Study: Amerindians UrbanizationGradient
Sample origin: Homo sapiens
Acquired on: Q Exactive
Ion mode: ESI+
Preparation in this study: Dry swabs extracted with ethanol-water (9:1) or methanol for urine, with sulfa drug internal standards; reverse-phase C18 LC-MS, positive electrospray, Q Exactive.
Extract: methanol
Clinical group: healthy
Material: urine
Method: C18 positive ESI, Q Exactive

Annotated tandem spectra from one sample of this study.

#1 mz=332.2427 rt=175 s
over 40%: 85.0285 [C4H5O2+], 332.2430 [C17H34NO5+ (precursor)]
10 to 40%: 60.0813 [C3H10N+], 135.1168 [C10H15+], 153.1275 [C10H17O+]
up to 10%: 69.0702, 81.0701 [C6H9+], 93.0699 [C7H9+], 95.0855, 97.0648, 103.0389, 105.0700, 107.0855 [C8H11+], 144.1020, 147.1169, 171.1380 [C10H19O2+], 255.1589 [C14H23O4+], 271.2053
What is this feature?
Lipid: CAR 10:0;O (C17H33NO5, [M+H]+).

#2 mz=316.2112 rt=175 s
over 40%: 85.0286 [C4H5O2+], 85.1013 [C6H13+], 135.1168 [C10H15+], 316.2116 [C16H30NO5+ (precursor)]
10 to 40%: 60.0812 [C3H10N+], 93.0700 [C7H9+], 107.0856 [C8H11+], 122.0270, 130.0499 [C5H8NO3+], 147.1169 [C11H15+], 164.0377, 189.1274 [C13H17O+], 207.1381 [C13H19O2+]
up to 10%: 79.0545 [C6H7+], 81.0701 [C6H9+], 91.0543 [C7H7+], 95.0856 [C7H11+], 105.0700 [C8H9+], 113.0961 [C7H13O+], 119.0855 [C9H11+], 133.1013 [C10H13+], 144.1020 [C7H14NO2+], 145.1012 [C11H13+], 161.1326 [C12H17+], 171.1169 [C13H15+], 173.1173 [C9H17O3+], 187.1120 [C13H15O+], 217.1227 [C14H17O2+]
Identity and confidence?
Lipid: CAR 9:1;O (C16H29NO5, [M+H]+).

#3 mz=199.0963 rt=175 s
over 40%: 135.0804 [C9H11O+], 153.0910 [C9H13O2+]
10 to 40%: 76.0395, 93.0699 [C7H9+], 97.0648 [C6H9O+], 97.1012 [C7H13+], 107.0856 [C8H11+], 111.0804 [C7H11O+], 121.0648 [C8H9O+], 125.0961 [C8H13O+], 139.0753 [C8H11O2+], 163.0754 [C10H11O2+], 181.0859 [C10H13O3+]
up to 10%: 55.0183 [C3H3O+], 55.0547 [C4H7+], 67.0546 [C5H7+], 79.0544 [C6H7+], 81.0701 [C6H9+], 83.0856 [C6H11+], 85.0285, 91.0542 [C7H7+], 95.0855 [C7H11+], 109.1013 [C8H13+], 112.1122, 117.0699 [C9H9+], 119.0855 [C9H11+], 136.0838, 199.0963 [C10H15O4+ (precursor)]
What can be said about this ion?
Likely formula C10H14O4 ([M+H]+, ion C10H15O4+).

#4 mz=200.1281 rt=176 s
over 40%: 76.0395 [C2H6NO2+], 97.1012 [C7H13+], 125.0961 [C8H13O+]
10 to 40%: 55.0547 [C4H7+], 83.0857 [C6H11+], 107.0855 [C8H11+], 135.0804 [C9H11O+], 153.0910 [C9H13O2+], 200.1281 [C10H18NO3+ (precursor)]
up to 10%: 55.0183, 67.0546 [C5H7+], 69.0338 [C4H5O+], 69.0702 [C5H9+], 79.0544 [C6H7+], 81.0701 [C6H9+], 93.0699 [C7H9+], 97.0650, 111.0804, 112.1121, 119.0855, 121.0648, 136.0838, 137.0961, 139.0753, 154.0947, 154.1226 [C9H16NO+], 163.0754, 181.0860
What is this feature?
The ion is C10H18NO3+. Class: Carboxylic acids and derivatives.

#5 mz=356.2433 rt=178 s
over 40%: 58.0657 [C3H8N+], 59.0735, 85.0285 [C4H5O2+], 356.2435 [C19H34NO5+ (precursor)]
10 to 40%: 60.0813 [C3H10N+], 81.0701 [C6H9+], 93.0700 [C7H9+], 95.0856 [C7H11+], 135.1169 [C10H15+]
up to 10%: 67.0547, 69.0702, 71.0495, 79.0545 [C6H7+], 85.0648, 97.0649, 105.0701, 107.0491, 107.0855 [C8H11+], 121.0649 [C8H9O+], 121.1012, 133.1011, 144.1021 [C7H14NO2+], 149.1326 [C11H17+], 159.1169 [C12H15+], 163.0755 [C10H11O2+], 177.1274 [C12H17O+], 195.1377 [C12H19O2+], 297.1689
Best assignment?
acylcarnitine; CAR 12:2;O; C19H33NO5; [M+H]+.

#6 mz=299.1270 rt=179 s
over 40%: 107.0492 [C7H7O+ (piece *Cc1cccc(O)c1)], 133.0648 [C9H9O+]
10 to 40%: 85.0285, 145.0648 [C10H9O+], 263.1064 [C18H15O2+]
up to 10%: 93.0700, 95.0856, 99.0441, 105.0700 [C8H9+], 107.0856, 108.0525, 109.1012, 121.0648 [C8H9O+], 122.0271, 130.0499, 134.0681, 135.1168, 149.0598 [C9H9O2+], 159.0805 [C11H11O+], 235.1120 [C17H15O+], 245.0960 [C18H13O+], 248.0828, 281.1169 [C18H17O3+], 299.1253 [C18H19O4+ (precursor)]
Best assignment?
Neutral formula C18H18O4 ([M+H]+); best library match Enterolactone, SMILES O=C1OCC(Cc2cccc(O)c2)C1Cc1cccc(O)c1. Belongs to Lignans, neolignans and related compounds / Furanoid lignans.

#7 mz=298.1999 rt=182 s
over 40%: 85.0285 [C4H5O2+]
10 to 40%: 109.1012 [C8H13+], 239.1280 [C13H19O4+], 298.2007 [C16H28NO4+ (precursor)]
up to 10%: 60.0813 [C3H10N+], 67.0546, 69.0339, 81.0701, 93.0699 [C7H9+], 95.0856, 99.0441 [C5H7O2+], 107.0491 [C7H7O+], 107.0856, 130.0499 [C5H8NO3+], 133.0648 [C9H9O+], 135.1169, 137.0961 [C9H13O+], 144.1020, 157.0498 [C7H9O4+]
Best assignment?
CAR 9:2, C16H27NO4, [M+H]+; acylcarnitine by its class-specific fragments.

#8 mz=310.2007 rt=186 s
over 40%: 85.0286 [C4H5O2+], 310.2008 [C17H28NO4+ (precursor)]
10 to 40%: 167.1068 [C10H15O2+], 251.1278 [C14H19O4+]
up to 10%: 60.0813 [C3H10N+], 79.0545, 81.0701 [C6H9+], 93.0700 [C7H9+], 103.0391, 105.0700 [C8H9+], 107.0856, 121.1012 [C9H13+], 130.0651, 131.0855, 144.1020, 149.0962 [C10H13O+], 157.0497 [C7H9O4+]
Best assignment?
acylcarnitine; CAR 10:3; C17H27NO4; [M+H]+.

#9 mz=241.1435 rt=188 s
over 40%: 135.1169 [C10H15+], 195.1380 [C12H19O2+], 223.1330 [C13H19O3+]
10 to 40%: 55.0548 [C4H7+], 67.0546 [C5H7+], 69.0702 [C5H9+], 81.0701 [C6H9+], 83.0857 [C6H11+], 93.0699 [C7H9+], 95.0856 [C7H11+], 97.0649 [C6H9O+], 97.1012 [C7H13+], 107.0855 [C8H11+], 109.0649 [C7H9O+], 111.0441 [C6H7O2+], 119.0856 [C9H11+], 121.0648 [C8H9O+], 123.0805 [C8H11O+], 125.0598 [C7H9O2+], 137.0961 [C9H13O+], 139.0754 [C8H11O2+], 149.1326 [C11H17+], 153.1275 [C10H17O+], 159.1169 [C12H15+], 177.1275 [C12H17O+], 187.1118 [C13H15O+], 205.1225 [C13H17O2+], 241.1431 [C13H21O4+ (precursor)]
What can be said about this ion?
The ion is C13H21O4+.

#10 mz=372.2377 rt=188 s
over 40%: 85.0285 [C4H5O2+], 372.2381 [C19H34NO6+ (precursor)]
10 to 40%: 60.0812 [C3H10N+], 147.1169 [C11H15+], 165.1275 [C11H17O+], 267.1589 [C15H23O4+]
up to 10%: 67.0546, 69.0702, 79.0545, 81.0701 [C6H9+], 91.0543, 95.0856 [C7H11+], 97.0648, 99.0441, 105.0699 [C8H9+], 107.0856, 119.0856 [C9H11+], 121.1011 [C9H13+], 123.1168 [C9H15+], 133.1012 [C10H13+], 144.1019 [C7H14NO2+], 149.0961, 157.0498, 157.1012, 175.1117 [C12H15O+], 193.1224 [C12H17O2+], 197.1166, 313.1645
Identity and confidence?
[M+H]+ of CAR 12:2;O2, C19H33NO6 (rule-based lipid annotation).

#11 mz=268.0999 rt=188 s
over 40%: 91.0543 [C7H7+ benzyl/tropylium], 104.0529 [C4H10NS+], 150.0584 [C5H12NO2S+ (piece *NC(CCSC)C(=O)O)], 220.0970 [C12H14NO3+]
10 to 40%: 56.0500 [C3H6N+], 133.0318 [C5H9O2S+ (piece *C(CCSC)C(=O)O)], 174.0914 [C11H12NO+], 222.0950 [C12H16NOS+]
up to 10%: 61.0111 [C2H5S+], 102.0550 [C4H8NO2+], 268.0996 [C13H18NO3S+ (precursor)]
Identity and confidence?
[M+H]+ of C13H17NO3S; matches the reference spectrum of CSCCC(NC(=O)Cc1ccccc1)C(=O)O.

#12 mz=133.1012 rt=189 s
over 40%: 105.0699 [C8H9+], 106.0652, 133.1012 [C10H13+ (precursor)]
10 to 40%: 90.0550, 91.0542 [C7H7+]
up to 10%: 55.0548, 79.0545 [C6H7+], 87.0264, 105.0335, 131.0855
Which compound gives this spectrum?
The ion is C10H13+. Possibly formed in the source.

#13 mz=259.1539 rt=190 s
over 40%: 135.1168 [C10H15+], 153.1275 [C10H17O+], 170.0601, 195.1380 [C12H19O2+], 223.1331 [C13H19O3+]
10 to 40%: 67.0546 [C5H7+], 69.0702 [C5H9+], 81.0701 [C6H9+], 83.0857 [C6H11+], 93.0699 [C7H9+], 95.0855 [C7H11+], 97.0648 [C6H9O+], 107.0856 [C8H11+], 121.0648 [C8H9O+], 121.1012 [C9H13+], 125.0598 [C7H9O2+], 159.1169 [C12H15+], 163.1119 [C11H15O+], 171.1380 [C10H19O2+], 177.1274 [C12H17O+], 181.1223 [C11H17O2+], 187.1119 [C13H15O+], 205.1225 [C13H17O2+], 217.1436 [C11H21O4+], 241.1434 [C13H21O4+]
up to 10%: 79.0544 [C6H7+], 109.1012 [C8H13+], 199.1327 [C11H19O3+]
Annotation?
Likely formula C13H22O5 ([M+H]+, ion C13H23O5+).
Structure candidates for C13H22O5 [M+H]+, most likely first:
  3-oxotridecanedioic acid, O=C(O)CCCCCCCCCC(=O)CC(=O)O (in silico), p=0.09
  2-oxotridecanedioic acid, O=C(O)CCCCCCCCCCC(=O)C(=O)O, p=0.05
  not listed, p=0.86

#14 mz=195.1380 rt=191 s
over 40%: 195.1379 [C12H19O2+ (precursor)]
10 to 40%: 55.0548 [C4H7+], 68.9975 [C3HO2+], 69.0702 [C5H9+], 79.0545 [C6H7+], 81.0701 [C6H9+], 83.0493 [C5H7O+], 83.0857 [C6H11+], 91.0543 [C7H7+], 93.0700 [C7H9+], 95.0856 [C7H11+], 97.0649 [C6H9O+], 97.1013 [C7H13+], 107.0856 [C8H11+], 111.0441 [C6H7O2+], 121.0285, 121.1012 [C9H13+], 123.0805 [C8H11O+], 125.0598 [C7H9O2+], 135.0805 [C9H11O+], 135.1168 [C10H15+], 137.0961 [C9H13O+], 139.0754 [C8H11O2+], 149.0964 [C10H13O+], 149.1326 [C11H17+], 177.1274 [C12H17O+]
up to 10%: 121.0648 [C8H9O+], 152.0325
Annotation?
The ion is C12H19O2+.

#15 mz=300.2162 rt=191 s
over 40%: 85.0285 [C4H5O2+]
10 to 40%: 60.0813 [C3H10N+], 69.0702 [C5H9+], 111.1168 [C8H15+], 139.1118 [C9H15O+], 241.1435 [C13H21O4+], 300.2164 [C16H30NO4+ (precursor)]
up to 10%: 121.1012, 144.1020, 171.0652
Annotation?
Lipid: CAR 9:1 (C16H29NO4, [M+H]+).

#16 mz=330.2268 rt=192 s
over 40%: 85.0286 [C4H5O2+], 330.2274 [C17H32NO5+ (precursor)]
10 to 40%: 57.0704 [C4H9+], 60.0813 [C3H10N+], 81.0701 [C6H9+], 123.1169 [C9H15+], 141.1274 [C9H17O+]
up to 10%: 67.0546 [C5H7+], 93.0700, 99.1169 [C7H15+], 103.0390 [C4H7O3+], 107.0855, 109.1012, 127.1118, 133.1011, 144.1019 [C7H14NO2+], 151.1119 [C10H15O+], 169.1225, 271.1535 [C14H23O5+]
Identity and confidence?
Fragments are those of a acylcarnitine. Mass fits CAR 10:1;O, C17H31NO5, as [M+H]+.

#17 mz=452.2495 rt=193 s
over 40%: 223.1695 [C14H23O2+]
10 to 40%: 81.0700 [C6H9+], 85.1013 [C6H13+], 95.0856 [C7H11+], 99.0805 [C6H11O+], 113.0961 [C7H13O+], 121.1012 [C9H13+], 139.1117 [C9H15O+], 141.0182 [C6H5O4+], 163.1482 [C12H19+], 187.1481 [C14H19+], 205.1589 [C14H21O+], 241.1798 [C14H25O3+]
up to 10%: 67.0546 [C5H7+], 71.0858 [C5H11+], 93.0700 [C7H9+], 107.0856 [C8H11+], 109.1013 [C8H13+], 123.0805 [C8H11O+], 131.0854 [C10H11+], 135.0804 [C9H11O+], 141.0909 [C8H13O2+], 149.0962 [C10H13O+], 177.1639 [C13H21+], 224.1726, 259.1899 [C14H27O4+], 275.1761, 447.3464
Best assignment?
Likely formula C20H34O10 ([M+NH4]+, ion C20H38NO10+).

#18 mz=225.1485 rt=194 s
over 40%: 81.0701 [C6H9+], 95.0856 [C7H11+], 137.1326 [C10H17+], 155.1431 [C10H19O+]
10 to 40%: 55.0548 [C4H7+], 67.0547 [C5H7+], 71.0495 [C4H7O+], 73.0651 [C4H9O+], 83.0857 [C6H11+], 97.1013 [C7H13+], 107.0856 [C8H11+], 147.1169 [C11H15+], 201.1486
up to 10%: 59.0497 [C3H7O+], 69.0703 [C5H9+], 79.0545 [C6H7+], 85.0650 [C5H9O+], 91.0543 [C7H7+], 93.0700 [C7H9+], 105.0699 [C8H9+], 119.0855 [C9H11+], 121.1012 [C9H13+], 138.1359, 147.0806 [C10H11O+], 161.0961 [C11H13O+], 165.1274 [C11H17O+], 182.0897, 207.1386 [C13H19O2+]
What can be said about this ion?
Likely formula C13H20O3 ([M+H]+, ion C13H21O3+).

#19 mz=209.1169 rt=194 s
over 40%: 135.0804 [C9H11O+], 149.0962 [C10H13O+], 163.1118 [C11H15O+], 181.0859 [C10H13O3+], 209.1168 [C12H17O3+ (precursor)]
10 to 40%: 79.0544 [C6H7+], 81.0700 [C6H9+], 84.9599, 91.0542 [C7H7+], 93.0699 [C7H9+], 95.0856 [C7H11+], 107.0855 [C8H11+], 121.1012 [C9H13+], 131.0856 [C10H11+], 135.0441 [C8H7O2+], 139.0754 [C8H11O2+], 145.1013 [C11H13+], 149.0600 [C9H9O2+], 149.1325, 167.0704 [C9H11O3+], 191.1067 [C12H15O2+]
up to 10%: 67.0546 [C5H7+], 71.0495 [C4H7O+], 121.0648 [C8H9O+], 125.0598 [C7H9O2+], 135.1167 [C10H15+], 145.0517, 191.1429
What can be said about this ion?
The ion is C12H17O3+.

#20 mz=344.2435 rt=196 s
over 40%: 85.0285 [C4H5O2+], 155.1431 [C10H19O+], 183.1380 [C11H19O2+], 344.2438 [C18H34NO5+ (precursor)]
10 to 40%: 60.0813 [C3H10N+], 123.1168 [C9H15+], 157.0497 [C7H9O4+]
up to 10%: 67.0545, 69.0702 [C5H9+], 71.0859, 81.0701 [C6H9+], 83.0857, 85.0649, 93.0701, 95.0855, 99.0804, 105.0699, 107.0854, 109.1012, 121.1013, 141.1273, 144.1020 [C7H14NO2+], 145.0495 [C6H9O4+], 147.1169 [C11H15+], 156.1468, 165.1274 [C11H17O+], 184.1417, 285.1693 [C15H25O5+]
Annotation?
Lipid: CAR 11:1;O (C18H33NO5, [M+H]+).

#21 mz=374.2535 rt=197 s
over 40%: 85.0285 [C4H5O2+], 231.1591 [C12H23O4+], 374.2538 [C19H36NO6+ (precursor)]
10 to 40%: 60.0812 [C3H10N+], 149.1325 [C11H17+], 167.1431 [C11H19O+]
up to 10%: 67.0546, 81.0700 [C6H9+], 83.0857, 86.0319, 93.0699, 95.0856, 97.0649, 107.0855, 109.1012, 111.0805, 121.1012, 135.1168, 144.1019 [C7H14NO2+], 159.1167 [C12H15+], 161.1327, 177.1275, 195.1380, 213.1481 [C12H21O3+], 232.1625, 269.1744 [C15H25O4+], 297.1690 [C16H25O5+], 315.1800 [C16H27O6+]
Which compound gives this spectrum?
acylcarnitine; CAR 12:1;O2; C19H35NO6; [M+H]+. Only the carbons, unsaturation and extra oxygens of the chain are known.

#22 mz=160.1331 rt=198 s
over 40%: 114.1278 [C7H16N+]
10 to 40%: 57.0704 [C4H9+], 76.0396 [C2H6NO2+], 100.0758 [C5H10NO+]
up to 10%: 55.0548 [C4H7+], 72.0811 [C4H10N+], 85.0649 [C5H9O+], 91.0543, 95.0857, 97.1013, 105.0699, 113.9637, 114.0918, 115.1310, 117.0700, 118.0651, 119.0856, 129.0701, 131.0856, 132.0806, 133.1012, 160.1320 [C8H18NO2+ (precursor)]
Which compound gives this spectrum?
The ion is C8H18NO2+. Class: Carboxylic acids and derivatives. Possibly formed in the source.
